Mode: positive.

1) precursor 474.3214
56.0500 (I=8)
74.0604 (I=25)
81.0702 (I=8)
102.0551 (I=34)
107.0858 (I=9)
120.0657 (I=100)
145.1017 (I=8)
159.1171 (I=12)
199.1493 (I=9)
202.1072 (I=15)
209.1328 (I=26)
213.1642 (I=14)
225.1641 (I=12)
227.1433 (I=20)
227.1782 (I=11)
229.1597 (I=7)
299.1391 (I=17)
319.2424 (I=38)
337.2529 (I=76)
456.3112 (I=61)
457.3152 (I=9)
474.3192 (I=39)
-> The ion is C28H44NO5+. Likely class: Steroids and steroid derivatives. It comes off at 4.4 min.
Assigned peaks: 56.0500 C3H6N+; 74.0604 C3H8NO+; 81.0702 C6H9+; 102.0551 C4H8NO2+; 107.0858 C8H11+; 120.0657 C4H10NO3+; 145.1017 C11H13+; 159.1171 C12H15+; 199.1493 C15H19+; 202.1072 C9H16NO4+; 209.1328 C16H17+; 213.1642 C16H21+; 225.1641 C17H21+; 227.1433 C16H19O+; 229.1597 C16H21O+; 337.2529 C24H33O+; 456.3112 C28H42NO4+ (H2O lost); 474.3192 C28H44NO5+ precursor

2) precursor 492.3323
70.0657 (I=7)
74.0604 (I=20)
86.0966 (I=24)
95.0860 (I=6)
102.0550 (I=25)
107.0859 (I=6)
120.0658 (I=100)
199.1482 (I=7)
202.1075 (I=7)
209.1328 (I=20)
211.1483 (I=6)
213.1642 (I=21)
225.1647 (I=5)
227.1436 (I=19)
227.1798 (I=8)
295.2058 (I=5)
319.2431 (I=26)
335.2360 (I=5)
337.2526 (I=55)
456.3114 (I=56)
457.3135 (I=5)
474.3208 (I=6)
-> The ion is C28H46NO6+. Likely class: Steroids and steroid derivatives. It comes off at 4.4 min.
Assigned peaks: 70.0657 C4H8N+; 74.0604 C3H8NO+; 86.0966 C5H12N+; 95.0860 C7H11+; 102.0550 C4H8NO2+; 107.0859 C8H11+; 120.0658 C4H10NO3+; 199.1482 C15H19+; 202.1075 C9H16NO4+; 209.1328 C16H17+; 211.1483 C16H19+; 213.1642 C16H21+; 225.1647 C17H21+; 227.1436 C16H19O+; 227.1798 C17H23+; 456.3114 C28H42NO4+ (2 H2O lost); 474.3208 C28H44NO5+ (H2O lost)

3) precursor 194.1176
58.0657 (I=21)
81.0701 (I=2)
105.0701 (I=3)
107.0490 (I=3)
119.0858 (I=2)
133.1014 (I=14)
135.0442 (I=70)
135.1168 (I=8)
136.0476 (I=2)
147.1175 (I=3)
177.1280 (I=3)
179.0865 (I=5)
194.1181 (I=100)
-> The ion is C11H16NO2+. It comes off at 4.4 min.
Assigned peaks: 58.0657 C3H8N+; 105.0701 C8H9+ (C3H7NO2 lost); 107.0490 C7H7O+ (C4H9NO lost); 133.1014 C10H13+ (CH3NO2 lost); 135.0442 C8H7O2+ (C3H9N lost); 135.1168 C10H15+ (CHNO2 lost); 194.1181 C11H16NO2+ precursor
Possible structures for C11H16NO2 [M]+ (probability): (4-carboxyphenyl)methyl-trimethylazanium, C[N+](C)(C)Cc1ccc(C(=O)O)cc1 (30%); something else (70%)

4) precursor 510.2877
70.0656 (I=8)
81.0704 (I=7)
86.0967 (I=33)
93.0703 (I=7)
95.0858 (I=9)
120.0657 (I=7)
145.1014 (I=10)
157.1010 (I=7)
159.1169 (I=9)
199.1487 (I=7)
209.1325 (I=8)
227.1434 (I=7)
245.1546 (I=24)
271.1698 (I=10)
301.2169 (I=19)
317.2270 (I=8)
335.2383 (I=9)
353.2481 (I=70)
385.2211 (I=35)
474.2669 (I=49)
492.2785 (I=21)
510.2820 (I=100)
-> Unassigned. It comes off at 4.5 min.

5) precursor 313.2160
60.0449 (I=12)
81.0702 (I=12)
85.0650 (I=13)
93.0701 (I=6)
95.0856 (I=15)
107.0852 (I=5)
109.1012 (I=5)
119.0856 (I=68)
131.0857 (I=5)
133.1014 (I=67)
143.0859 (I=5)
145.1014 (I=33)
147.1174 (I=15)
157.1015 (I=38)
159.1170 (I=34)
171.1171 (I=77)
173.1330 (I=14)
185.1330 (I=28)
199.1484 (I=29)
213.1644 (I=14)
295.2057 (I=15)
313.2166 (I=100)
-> Best ion formula, uncertain: C21H29O2+. It comes off at 4.5 min.
Assigned peaks: 81.0702 C6H9+; 85.0650 C5H9O+; 93.0701 C7H9+; 95.0856 C7H11+; 107.0852 C8H11+; 109.1012 C8H13+; 119.0856 C9H11+; 131.0857 C10H11+; 133.1014 C10H13+; 143.0859 C11H11+; 145.1014 C11H13+; 147.1174 C11H15+; 157.1015 C12H13+; 159.1170 C12H15+; 171.1171 C13H15+; 173.1330 C13H17+; 185.1330 C14H17+; 199.1484 C15H19+; 213.1644 C16H21+; 295.2057 C21H27O+ (H2O lost); 313.2166 C21H29O2+ precursor

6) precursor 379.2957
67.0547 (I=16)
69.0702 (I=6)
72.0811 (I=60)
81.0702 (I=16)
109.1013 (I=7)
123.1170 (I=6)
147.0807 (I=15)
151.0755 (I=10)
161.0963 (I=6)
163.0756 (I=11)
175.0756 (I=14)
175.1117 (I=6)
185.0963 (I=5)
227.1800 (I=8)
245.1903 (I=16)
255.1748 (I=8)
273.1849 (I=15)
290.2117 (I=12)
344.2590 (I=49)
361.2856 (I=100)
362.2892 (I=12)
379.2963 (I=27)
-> Ion C22H39N2O3+, likely [M+H]+ of C22H38N2O3; structure open. It comes off at 4.5 min.
Assigned peaks: 67.0547 C5H7+; 69.0702 C5H9+; 72.0811 C4H10N+; 81.0702 C6H9+; 109.1013 C8H13+; 123.1170 C9H15+; 147.0807 C10H11O+; 151.0755 C9H11O2+; 161.0963 C11H13O+; 163.0756 C10H11O2+; 175.0756 C11H11O2+; 175.1117 C12H15O+; 185.0963 C13H13O+; 245.1903 C17H25O+; 290.2117 C18H28NO2+ (C4H11NO lost); 344.2590 C22H34NO2+ (H2O + NH3 lost); 361.2856 C22H37N2O2+ (H2O lost); 379.2963 C22H39N2O3+ precursor

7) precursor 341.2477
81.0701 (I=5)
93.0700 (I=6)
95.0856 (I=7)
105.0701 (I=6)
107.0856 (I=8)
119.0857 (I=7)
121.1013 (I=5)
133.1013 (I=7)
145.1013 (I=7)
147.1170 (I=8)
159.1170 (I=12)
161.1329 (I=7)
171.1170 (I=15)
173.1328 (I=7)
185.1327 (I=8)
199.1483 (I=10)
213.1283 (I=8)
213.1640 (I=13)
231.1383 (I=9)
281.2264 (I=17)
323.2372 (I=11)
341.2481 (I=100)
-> The ion is C23H33O2+. Likely class: Steroids and steroid derivatives. It comes off at 4.5 min.
Assigned peaks: 81.0701 C6H9+; 93.0700 C7H9+; 95.0856 C7H11+; 105.0701 C8H9+; 107.0856 C8H11+; 119.0857 C9H11+; 121.1013 C9H13+; 133.1013 C10H13+; 145.1013 C11H13+; 147.1170 C11H15+; 159.1170 C12H15+; 161.1329 C12H17+; 171.1170 C13H15+; 173.1328 C13H17+; 185.1327 C14H17+; 199.1483 C15H19+; 213.1283 C15H17O+; 213.1640 C16H21+; 231.1383 C15H19O2+; 281.2264 C21H29+ (C2H4O2 lost); 323.2372 C23H31O+ (H2O lost); 341.2481 C23H33O2+ precursor

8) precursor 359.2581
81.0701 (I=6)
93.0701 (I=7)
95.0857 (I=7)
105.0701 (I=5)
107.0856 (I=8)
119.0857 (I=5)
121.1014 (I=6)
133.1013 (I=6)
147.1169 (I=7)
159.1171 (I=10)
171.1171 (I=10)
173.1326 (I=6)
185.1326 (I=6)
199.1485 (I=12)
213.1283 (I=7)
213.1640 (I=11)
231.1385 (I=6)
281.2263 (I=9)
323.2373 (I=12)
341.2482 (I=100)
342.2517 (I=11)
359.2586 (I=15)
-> The ion is C23H35O3+. Likely class: Steroids and steroid derivatives. It comes off at 4.5 min.
Assigned peaks: 81.0701 C6H9+; 93.0701 C7H9+; 95.0857 C7H11+; 105.0701 C8H9+; 107.0856 C8H11+; 119.0857 C9H11+; 121.1014 C9H13+; 133.1013 C10H13+; 147.1169 C11H15+; 159.1171 C12H15+; 171.1171 C13H15+; 173.1326 C13H17+; 185.1326 C14H17+; 199.1485 C15H19+; 213.1283 C15H17O+; 213.1640 C16H21+; 231.1385 C15H19O2+; 281.2263 C21H29+ (C2H6O3 lost); 323.2373 C23H31O+ (2 H2O lost); 341.2482 C23H33O2+ (H2O lost); 359.2586 C23H35O3+ precursor

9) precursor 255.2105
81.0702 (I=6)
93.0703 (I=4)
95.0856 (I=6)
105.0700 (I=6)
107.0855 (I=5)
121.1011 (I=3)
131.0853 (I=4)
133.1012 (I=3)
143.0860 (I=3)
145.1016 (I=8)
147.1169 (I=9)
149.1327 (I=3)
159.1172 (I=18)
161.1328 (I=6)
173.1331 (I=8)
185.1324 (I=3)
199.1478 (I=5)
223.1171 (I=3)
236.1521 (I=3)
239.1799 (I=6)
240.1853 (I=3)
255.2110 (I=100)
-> The ion is C19H27+. Likely class: Steroids and steroid derivatives. It comes off at 4.5 min.
Assigned peaks: 81.0702 C6H9+; 93.0703 C7H9+; 95.0856 C7H11+; 105.0700 C8H9+; 107.0855 C8H11+; 121.1011 C9H13+; 131.0853 C10H11+; 133.1012 C10H13+; 143.0860 C11H11+; 145.1016 C11H13+; 147.1169 C11H15+; 149.1327 C11H17+; 159.1172 C12H15+ (C7H12 lost); 161.1328 C12H17+ (C7H10 lost); 173.1331 C13H17+ (C6H10 lost); 185.1324 C14H17+ (C5H10 lost); 199.1478 C15H19+ (C4H8 lost); 239.1799 C18H23+ (CH4 lost); 255.2110 C19H27+ precursor
Possible structures for C19H30O2 [M+H-2H2O]+ (probability): CC12C=CCC1C1C(O)CC3CC(O)CCC3(C)C1CC2 (10%); something else (90%)

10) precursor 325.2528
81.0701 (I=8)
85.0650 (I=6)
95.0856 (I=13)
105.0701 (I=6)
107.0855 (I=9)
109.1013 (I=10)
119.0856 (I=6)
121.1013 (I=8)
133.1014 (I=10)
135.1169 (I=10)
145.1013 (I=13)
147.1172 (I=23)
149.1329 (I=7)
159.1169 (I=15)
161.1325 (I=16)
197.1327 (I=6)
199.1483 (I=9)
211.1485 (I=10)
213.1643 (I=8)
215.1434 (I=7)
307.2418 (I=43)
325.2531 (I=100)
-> The ion is C23H33O+. It comes off at 4.5 min.
Assigned peaks: 81.0701 C6H9+; 85.0650 C5H9O+; 95.0856 C7H11+; 105.0701 C8H9+; 107.0855 C8H11+; 109.1013 C8H13+; 119.0856 C9H11+; 121.1013 C9H13+; 133.1014 C10H13+; 135.1169 C10H15+; 145.1013 C11H13+; 147.1172 C11H15+; 149.1329 C11H17+; 159.1169 C12H15+; 161.1325 C12H17+; 197.1327 C15H17+; 199.1483 C15H19+; 211.1485 C16H19+; 213.1643 C16H21+; 215.1434 C15H19O+; 307.2418 C23H31+ (H2O lost); 325.2531 C23H33O+ precursor
Possible structures (probability): CC12CCC(O)CC1=CCC1C2CCC2(C)C1CC1CCCC(=O)C12 as [M+H-H2O]+ (6%); CC12CCC(O)CC1CCC1C2CCC23CC4CC4C(=O)C2CCC13 as [M+H-H2O]+ (5%); CC12CCC3C(C(=O)CC4CC(O)CCC43C)C1CCC2CCCC=O as [M+H-2H2O]+ (3%); something else (86%)

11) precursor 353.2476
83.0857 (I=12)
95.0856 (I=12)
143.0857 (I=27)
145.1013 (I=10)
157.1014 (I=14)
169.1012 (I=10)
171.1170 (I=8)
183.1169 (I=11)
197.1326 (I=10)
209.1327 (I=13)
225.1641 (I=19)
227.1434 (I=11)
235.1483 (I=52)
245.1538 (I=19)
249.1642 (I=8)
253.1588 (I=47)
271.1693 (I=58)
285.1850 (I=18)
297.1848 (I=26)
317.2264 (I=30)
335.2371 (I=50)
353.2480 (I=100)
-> The ion is C24H33O2+. It comes off at 4.5 min.
Assigned peaks: 83.0857 C6H11+; 95.0856 C7H11+; 143.0857 C11H11+; 145.1013 C11H13+; 157.1014 C12H13+; 169.1012 C13H13+; 171.1170 C13H15+; 183.1169 C14H15+; 197.1326 C15H17+; 209.1327 C16H17+; 225.1641 C17H21+; 227.1434 C16H19O+; 235.1483 C18H19+; 245.1538 C16H21O2+; 249.1642 C19H21+; 253.1588 C18H21O+; 271.1693 C18H23O2+ (C6H10 lost); 285.1850 C19H25O2+ (C5H8 lost); 297.1848 C20H25O2+ (C4H8 lost); 317.2264 C24H29+ (2 H2O lost); 335.2371 C24H31O+ (H2O lost); 353.2480 C24H33O2+ precursor

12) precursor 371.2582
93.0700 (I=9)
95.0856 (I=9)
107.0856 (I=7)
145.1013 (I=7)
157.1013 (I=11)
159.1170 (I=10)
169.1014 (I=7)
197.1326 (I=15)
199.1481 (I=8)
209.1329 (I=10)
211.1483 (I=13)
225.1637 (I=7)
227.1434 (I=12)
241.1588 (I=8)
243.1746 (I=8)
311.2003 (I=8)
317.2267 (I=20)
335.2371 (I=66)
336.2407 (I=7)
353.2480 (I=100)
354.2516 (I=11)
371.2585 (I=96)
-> The ion is C24H35O3+. It comes off at 4.6 min.
Assigned peaks: 93.0700 C7H9+; 95.0856 C7H11+; 107.0856 C8H11+; 145.1013 C11H13+; 157.1013 C12H13+; 159.1170 C12H15+; 169.1014 C13H13+; 197.1326 C15H17+; 199.1481 C15H19+; 209.1329 C16H17+; 211.1483 C16H19+; 225.1637 C17H21+; 227.1434 C16H19O+; 241.1588 C17H21O+; 243.1746 C17H23O+; 311.2003 C21H27O2+ (C3H8O lost); 317.2267 C24H29+ (3 H2O lost); 335.2371 C24H31O+ (2 H2O lost); 353.2480 C24H33O2+ (H2O lost); 371.2585 C24H35O3+ precursor

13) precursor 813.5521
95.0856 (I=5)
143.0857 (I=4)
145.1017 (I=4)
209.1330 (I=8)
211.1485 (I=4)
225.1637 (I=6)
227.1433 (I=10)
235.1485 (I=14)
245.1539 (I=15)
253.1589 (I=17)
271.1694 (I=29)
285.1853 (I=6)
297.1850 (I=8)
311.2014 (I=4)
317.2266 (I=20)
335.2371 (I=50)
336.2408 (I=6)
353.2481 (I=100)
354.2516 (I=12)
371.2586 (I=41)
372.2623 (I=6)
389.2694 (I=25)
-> The ion is C48H77O10+. Likely class: Steroids and steroid derivatives. It comes off at 4.6 min.
Assigned peaks: 95.0856 C7H11+; 209.1330 C16H17+; 225.1637 C17H21+; 227.1433 C16H19O+; 235.1485 C18H19+; 245.1539 C16H21O2+; 253.1589 C18H21O+; 271.1694 C18H23O2+; 285.1853 C19H25O2+; 297.1850 C20H25O2+; 311.2014 C21H27O2+; 317.2266 C24H29+; 335.2371 C24H31O+; 353.2481 C24H33O2+; 371.2586 C24H35O3+; 389.2694 C24H37O4+
Possible structures for C24H38O5 [2M+H]+ (probability): 3-alpha-7-beta-12-keto, CC(CCC(=O)O)C1CCC2C3C(O)CC4CC(O)CCC4(C)C3CC(=O)C12C (30%); something else (70%)

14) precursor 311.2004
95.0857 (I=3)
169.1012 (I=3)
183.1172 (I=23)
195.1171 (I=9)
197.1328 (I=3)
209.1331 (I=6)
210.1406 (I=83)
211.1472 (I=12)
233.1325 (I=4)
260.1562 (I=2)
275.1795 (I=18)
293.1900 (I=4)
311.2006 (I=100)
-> Best ion formula, uncertain: C21H27O2+. It comes off at 4.6 min.
Assigned peaks: 183.1172 C14H15+; 195.1171 C15H15+; 197.1328 C15H17+; 209.1331 C16H17+; 210.1406 C16H18+•; 233.1325 C18H17+ (C3H10O2 lost); 275.1795 C21H23+ (2 H2O lost); 293.1900 C21H25O+ (H2O lost); 311.2006 C21H27O2+ precursor

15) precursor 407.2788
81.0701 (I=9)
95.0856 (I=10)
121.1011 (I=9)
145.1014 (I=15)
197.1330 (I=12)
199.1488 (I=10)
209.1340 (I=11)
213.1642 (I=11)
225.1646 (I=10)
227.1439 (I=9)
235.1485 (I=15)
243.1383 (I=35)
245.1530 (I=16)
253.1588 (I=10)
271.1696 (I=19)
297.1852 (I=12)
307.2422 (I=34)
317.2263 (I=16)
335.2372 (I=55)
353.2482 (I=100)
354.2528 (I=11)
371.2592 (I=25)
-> [M+H]+, C24H38O5, CC(CCC(=O)O)C1CCC2C3C(O)CC4CC(O)CCC4(C)C3CC(=O)C12C, 3-alpha-7-beta-12-keto [level 2]. It comes off at 4.6 min.
Assigned peaks: 81.0701 C6H9+; 95.0856 C7H11+; 121.1011 C9H13+; 145.1014 C11H13+; 197.1330 C15H17+; 199.1488 C15H19+; 213.1642 C16H21+; 245.1530 C16H21O2+; 307.2422 C23H31+; 317.2263 C24H29+ (H10O5 lost); 335.2372 C24H31O+ (H8O4 lost); 353.2482 C24H33O2+ (3 H2O lost); 371.2592 C24H35O3+ (2 H2O lost)

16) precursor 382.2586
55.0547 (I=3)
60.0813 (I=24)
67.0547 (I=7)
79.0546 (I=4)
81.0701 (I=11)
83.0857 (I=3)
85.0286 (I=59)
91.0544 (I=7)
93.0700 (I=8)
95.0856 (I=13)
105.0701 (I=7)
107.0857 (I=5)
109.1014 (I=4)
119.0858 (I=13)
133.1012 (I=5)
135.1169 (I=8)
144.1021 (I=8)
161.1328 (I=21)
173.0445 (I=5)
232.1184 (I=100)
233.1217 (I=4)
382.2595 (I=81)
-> Fragments are those of a acylcarnitine. Mass fits CAR 14:3;O, C21H35NO5, as [M+H]+. Only the carbons, unsaturation and extra oxygens of the chain are known. It comes off at 4.6 min.
Assigned peaks: 60.0813 C3H10N+; 67.0547 C5H7+; 81.0701 C6H9+; 85.0286 C4H5O2+; 91.0544 C7H7+; 93.0700 C7H9+; 95.0856 C7H11+; 105.0701 C8H9+; 107.0857 C8H11+; 119.0858 C9H11+; 133.1012 C10H13+; 135.1169 C10H15+; 144.1021 C7H14NO2+; 161.1328 C12H17+; 173.0445 C7H9O5+; 232.1184 C10H18NO5+; 382.2595 C21H36NO5+ precursor

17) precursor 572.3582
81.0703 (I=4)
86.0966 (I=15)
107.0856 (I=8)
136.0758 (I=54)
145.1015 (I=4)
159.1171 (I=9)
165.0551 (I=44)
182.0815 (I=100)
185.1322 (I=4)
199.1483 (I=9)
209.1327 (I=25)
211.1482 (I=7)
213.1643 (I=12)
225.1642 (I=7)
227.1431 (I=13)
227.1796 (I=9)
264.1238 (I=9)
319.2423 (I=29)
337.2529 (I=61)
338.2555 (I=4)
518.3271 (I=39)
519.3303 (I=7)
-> Putatively Tyr-CA (C33H49NO7, [M+H]+): CC(CCC(=O)NC(Cc1ccc(O)cc1)C(=O)O)C1CCC2C3C(O)CC4CC(O)CCC4(C)C3CC(O)C12C. It comes off at 4.7 min.
Assigned peaks: 81.0703 C6H9+; 107.0856 C8H11+; 136.0758 C8H10NO+ tyrosine immonium; 145.1015 C11H13+; 159.1171 C12H15+; 165.0551 C9H9O3+ (piece *C(Cc1ccc(O)cc1)C(=O)O); 182.0815 C9H12NO3+ (piece *NC(Cc1ccc(O)cc1)C(=O)O); 185.1322 C14H17+; 199.1483 C15H19+; 209.1327 C16H17+; 211.1482 C16H19+; 213.1643 C16H21+; 225.1642 C17H21+; 227.1431 C16H19O+; 227.1796 C17H23+; 264.1238 C14H18NO4+ (piece *C(C)CCC(=O)NC(Cc1ccc(O)cc1)C(=O)O); 319.2423 C24H31+; 337.2529 C24H33O+; 518.3271 C33H44NO4+ (3 H2O lost)

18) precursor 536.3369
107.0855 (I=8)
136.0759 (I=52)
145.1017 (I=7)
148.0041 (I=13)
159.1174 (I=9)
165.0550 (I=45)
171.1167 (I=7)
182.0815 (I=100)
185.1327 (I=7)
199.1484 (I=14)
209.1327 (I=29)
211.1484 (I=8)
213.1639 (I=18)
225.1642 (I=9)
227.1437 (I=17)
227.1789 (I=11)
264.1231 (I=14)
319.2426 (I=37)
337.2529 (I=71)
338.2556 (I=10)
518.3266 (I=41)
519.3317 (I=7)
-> [M+H-2H2O]+, C33H49NO7, c1(O)ccc(CC(NC(=O)CCC(C)C2CCC3C4C(O)CC5CC(O)CCC5(C)C4CC(O)C23C)C(=O)O)cc1, Tyr-CA [level 2] Alternative with the same formula: Tyr-aMCA (CC(CCC(=O)NC(Cc1ccc(O)cc1)C(=O)O)C1CCC2C3C(O)C(O)C4CC(O)CCC4(C)C3CCC12C). It comes off at 4.7 min.
Assigned peaks: 107.0855 C8H11+; 136.0759 C8H10NO+; 145.1017 C11H13+; 159.1174 C12H15+; 165.0550 C9H9O3+; 171.1167 C13H15+; 182.0815 C9H12NO3+; 185.1327 C14H17+; 199.1484 C15H19+; 209.1327 C16H17+; 211.1484 C16H19+; 213.1639 C16H21+; 225.1642 C17H21+; 227.1437 C16H19O+; 227.1789 C17H23+; 264.1231 C14H18NO4+; 319.2426 C24H31+; 337.2529 C24H33O+; 518.3266 C33H44NO4+ (H2O lost)

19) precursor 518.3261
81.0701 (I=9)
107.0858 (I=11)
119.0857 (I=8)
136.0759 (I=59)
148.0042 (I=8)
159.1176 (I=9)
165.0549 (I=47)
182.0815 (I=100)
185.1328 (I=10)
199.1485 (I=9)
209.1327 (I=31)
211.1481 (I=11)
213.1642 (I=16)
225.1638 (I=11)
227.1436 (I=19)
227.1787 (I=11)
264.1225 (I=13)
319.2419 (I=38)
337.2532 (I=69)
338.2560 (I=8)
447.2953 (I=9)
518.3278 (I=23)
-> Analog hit: Tyr-DCA | CC(CCC(=O)NC(Cc1ccc(O)cc1)C(=O)O)C1CCC2C3CCC4CC(O)CCC4(C)C3CC(O)C12C | [M+H-2H2O]+ | delta -2.0157 | -H2. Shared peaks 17, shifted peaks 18. That gives C33H44NO4+. The link is tentative. Co-elutes with scan 17, which gives this ion as a fragment: possibly formed in the source. It comes off at 4.7 min.
Assigned peaks: 81.0701 C6H9+; 107.0858 C8H11+; 119.0857 C9H11+; 136.0759 C8H10NO+; 159.1176 C12H15+; 165.0549 C9H9O3+; 182.0815 C9H12NO3+; 185.1328 C14H17+; 199.1485 C15H19+; 209.1327 C16H17+; 211.1481 C16H19+; 213.1642 C16H21+; 225.1638 C17H21+; 227.1436 C16H19O+; 264.1225 C14H18NO4+; 319.2419 C24H31+; 337.2532 C24H33O+; 518.3278 C33H44NO4+ precursor

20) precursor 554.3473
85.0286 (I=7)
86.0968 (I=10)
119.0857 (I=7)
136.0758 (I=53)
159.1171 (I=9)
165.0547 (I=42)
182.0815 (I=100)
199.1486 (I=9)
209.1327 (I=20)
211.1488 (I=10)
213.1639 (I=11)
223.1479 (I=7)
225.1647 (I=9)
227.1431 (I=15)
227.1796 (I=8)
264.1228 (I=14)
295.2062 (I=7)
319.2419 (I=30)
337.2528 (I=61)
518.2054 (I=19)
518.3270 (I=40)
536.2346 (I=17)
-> Tyr-CA, C33H49NO7, [M+H-H2O]+, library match (level 2). SMILES C1C(O)C2C(CC(O)C3(C)C(C(C)CCC(=O)NC(Cc4ccc(O)cc4)C(=O)O)CCC23)C2(C)CCC(O)CC12 Regioisomers cannot be ruled out by MS2. It comes off at 4.7 min.
Assigned peaks: 119.0857 C9H11+; 136.0758 C8H10NO+ tyrosine immonium; 159.1171 C12H15+; 165.0547 C9H9O3+ (piece *C(Cc1ccc(O)cc1)C(=O)O); 182.0815 C9H12NO3+ (piece *NC(Cc1ccc(O)cc1)C(=O)O); 199.1486 C15H19+; 209.1327 C16H17+; 211.1488 C16H19+; 213.1639 C16H21+; 223.1479 C17H19+; 225.1647 C17H21+; 227.1431 C16H19O+; 227.1796 C17H23+; 264.1228 C14H18NO4+ (piece *C(C)CCC(=O)NC(Cc1ccc(O)cc1)C(=O)O); 295.2062 C21H27O+; 319.2419 C24H31+; 337.2528 C24H33O+; 518.3270 C33H44NO4+ (2 H2O lost)

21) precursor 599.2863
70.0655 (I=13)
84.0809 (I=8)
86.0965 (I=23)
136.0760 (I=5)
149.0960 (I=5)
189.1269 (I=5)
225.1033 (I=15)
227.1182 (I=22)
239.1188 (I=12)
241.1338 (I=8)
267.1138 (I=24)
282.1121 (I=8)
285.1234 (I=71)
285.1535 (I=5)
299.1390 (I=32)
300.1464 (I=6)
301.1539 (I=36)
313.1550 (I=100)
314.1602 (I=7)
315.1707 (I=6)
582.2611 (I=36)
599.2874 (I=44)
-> Ion C34H39N4O6+, likely [M+H]+ of C34H38N4O6; structure open. Likely class: Tetrapyrroles and derivatives. It comes off at 4.8 min.
Assigned peaks: 70.0655 C4H8N+; 84.0809 C5H10N+; 86.0965 C5H12N+; 136.0760 C8H10NO+; 149.0960 C10H13O+; 189.1269 C13H17O+; 225.1033 C14H13N2O+; 227.1182 C14H15N2O+; 239.1188 C15H15N2O+; 241.1338 C15H17N2O+; 267.1138 C16H15N2O2+; 282.1121 C17H16NO3+; 285.1234 C16H17N2O3+; 299.1390 C17H19N2O3+; 301.1539 C17H21N2O3+; 313.1550 C18H21N2O3+; 315.1707 C18H23N2O3+; 582.2611 C34H36N3O6+ (NH3 lost); 599.2874 C34H39N4O6+ precursor
Possible structures for C34H38N4O6 [M+H]+ (probability): C=CC1=C(C)C(=Cc2[nH]c(Cc3[nH]c(C=C4NC(=O)C(C)=C4C=C)c(C)c3CCC(=O)O)c(CCC(=O)OC)c2C)NC1=O (11%); C=CC1=C(C)C(=O)NC1=Cc1[nH]c(Cc2[nH]c(C=C3NC(=O)C(C)=C3C=C)c(C)c2CCC(=O)OC)c(CCC(=O)O)c1C (5%); C=CC1=C(C)C(=O)NC1=CC1=NC(C(C)c2[nH]c(C=C3NC(=O)C(C)=C3C=C)c(C)c2CCC(=O)O)C(CCC(=O)O)=C1C (5%); something else (79%)

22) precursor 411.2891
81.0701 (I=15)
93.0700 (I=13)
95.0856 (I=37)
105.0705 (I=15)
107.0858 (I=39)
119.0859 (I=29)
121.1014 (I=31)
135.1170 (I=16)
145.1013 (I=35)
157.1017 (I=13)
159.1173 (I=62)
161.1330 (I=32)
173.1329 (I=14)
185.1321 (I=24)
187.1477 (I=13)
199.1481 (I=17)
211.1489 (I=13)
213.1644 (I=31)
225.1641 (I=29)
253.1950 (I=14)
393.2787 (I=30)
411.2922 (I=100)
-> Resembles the [M+H-2H2O]+ spectrum of a known compound (CC(C=CC(=O)O)C1CCC2C3CCC4CC(O)CCC4(C)C3CC(O)C12C, m/z 355.2632); the precursor differs by +C3H4O. (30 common, 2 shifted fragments) Ion formula C27H39O3+. The formula is firmer than the structure. It comes off at 4.8 min.
Assigned peaks: 95.0856 C7H11+; 105.0705 C8H9+; 107.0858 C8H11+; 119.0859 C9H11+; 121.1014 C9H13+; 135.1170 C10H15+; 145.1013 C11H13+; 157.1017 C12H13+; 159.1173 C12H15+; 161.1330 C12H17+; 173.1329 C13H17+; 185.1321 C14H17+; 187.1477 C14H19+; 199.1481 C15H19+; 211.1489 C16H19+; 213.1644 C16H21+; 225.1641 C17H21+; 253.1950 C19H25+; 393.2787 C27H37O2+ (H2O lost); 411.2922 C27H39O3+ precursor

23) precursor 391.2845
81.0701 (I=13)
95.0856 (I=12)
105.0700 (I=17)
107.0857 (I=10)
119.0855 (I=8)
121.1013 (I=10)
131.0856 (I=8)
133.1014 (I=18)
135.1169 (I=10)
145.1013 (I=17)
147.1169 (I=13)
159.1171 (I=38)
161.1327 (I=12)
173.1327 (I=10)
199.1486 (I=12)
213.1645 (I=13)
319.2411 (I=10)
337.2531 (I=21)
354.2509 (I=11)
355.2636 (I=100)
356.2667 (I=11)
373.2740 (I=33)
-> Ion C24H39O4+, likely [M+H]+ of C24H38O4; structure open. Likely class: Steroids and steroid derivatives. It comes off at 4.8 min.
Assigned peaks: 81.0701 C6H9+; 95.0856 C7H11+; 105.0700 C8H9+; 107.0857 C8H11+; 119.0855 C9H11+; 121.1013 C9H13+; 131.0856 C10H11+; 133.1014 C10H13+; 135.1169 C10H15+; 145.1013 C11H13+; 147.1169 C11H15+; 159.1171 C12H15+; 161.1327 C12H17+; 173.1327 C13H17+; 199.1486 C15H19+; 213.1645 C16H21+; 319.2411 C24H31+ (H8O4 lost); 337.2531 C24H33O+ (3 H2O lost); 355.2636 C24H35O2+ (2 H2O lost); 373.2740 C24H37O3+ (H2O lost)
Possible structures for C24H38O4 [M+H]+ (probability): CC(CCC(=O)O)C1CCC2C3CC(=O)C4CC(O)CCC4(C)C3CCC12C (9%); 3beta,7beta-Dihydroxychol-5-en-24-oic Acid, CC(CCC(=O)O)C1CCC2C3C(O)C=C4CC(O)CCC4(C)C3CCC12C (5%); something else (86%)

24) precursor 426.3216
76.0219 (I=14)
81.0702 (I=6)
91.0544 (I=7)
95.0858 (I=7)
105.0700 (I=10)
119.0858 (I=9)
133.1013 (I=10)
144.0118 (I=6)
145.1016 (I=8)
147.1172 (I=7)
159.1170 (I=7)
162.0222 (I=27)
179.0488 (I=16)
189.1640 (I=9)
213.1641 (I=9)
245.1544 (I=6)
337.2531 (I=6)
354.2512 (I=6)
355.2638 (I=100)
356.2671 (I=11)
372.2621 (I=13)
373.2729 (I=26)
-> Level 3: C24H40O5 | [M+NH4]+ | cholic acid or isomer | CC(CCC(=O)O)C1CCC2C3C(O)CC4CC(O)CCC4(C)C3CC(O)C12C. Class: Lipids and lipid-like molecules / Steroids and steroid derivatives. It comes off at 4.8 min.
Assigned peaks: 81.0702 C6H9+; 91.0544 C7H7+; 95.0858 C7H11+; 105.0700 C8H9+; 119.0858 C9H11+; 133.1013 C10H13+; 145.1016 C11H13+; 147.1172 C11H15+; 159.1170 C12H15+; 213.1641 C16H21+; 337.2531 C24H33O+ (H11NO4 lost); 355.2638 C24H35O2+ (H9NO3 lost); 373.2729 C24H37O3+ (2 H2O + NH3 lost)

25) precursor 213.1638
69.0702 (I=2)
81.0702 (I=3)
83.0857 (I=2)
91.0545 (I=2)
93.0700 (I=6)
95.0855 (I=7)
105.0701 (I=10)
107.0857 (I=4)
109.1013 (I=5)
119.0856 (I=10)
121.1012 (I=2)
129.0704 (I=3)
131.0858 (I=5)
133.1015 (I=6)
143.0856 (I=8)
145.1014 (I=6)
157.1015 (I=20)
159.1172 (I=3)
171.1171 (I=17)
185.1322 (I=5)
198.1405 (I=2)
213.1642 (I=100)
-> The ion is C16H21+. It comes off at 4.8 min.
Assigned peaks: 69.0702 C5H9+; 81.0702 C6H9+; 83.0857 C6H11+; 91.0545 C7H7+; 93.0700 C7H9+; 95.0855 C7H11+; 105.0701 C8H9+; 107.0857 C8H11+; 109.1013 C8H13+; 119.0856 C9H11+ (C7H10 lost); 121.1012 C9H13+ (C7H8 lost); 129.0704 C10H9+ (C6H12 lost); 131.0858 C10H11+ (C6H10 lost); 133.1015 C10H13+ (C6H8 lost); 143.0856 C11H11+ (C5H10 lost); 145.1014 C11H13+ (C5H8 lost); 157.1015 C12H13+ (C4H8 lost); 159.1172 C12H15+ (C4H6 lost); 171.1171 C13H15+ (C3H6 lost); 185.1322 C14H17+ (C2H4 lost); 198.1405 C15H18+•; 213.1642 C16H21+ precursor

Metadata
Sample origin: Mus musculus
MS platform: Q Exactive
Study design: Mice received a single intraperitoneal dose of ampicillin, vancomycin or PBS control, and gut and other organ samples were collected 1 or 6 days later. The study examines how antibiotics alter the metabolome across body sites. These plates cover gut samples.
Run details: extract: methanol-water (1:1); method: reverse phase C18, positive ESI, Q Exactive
Title: ABX 3D Mouse Plates 1-16
Tags: 3DMouse
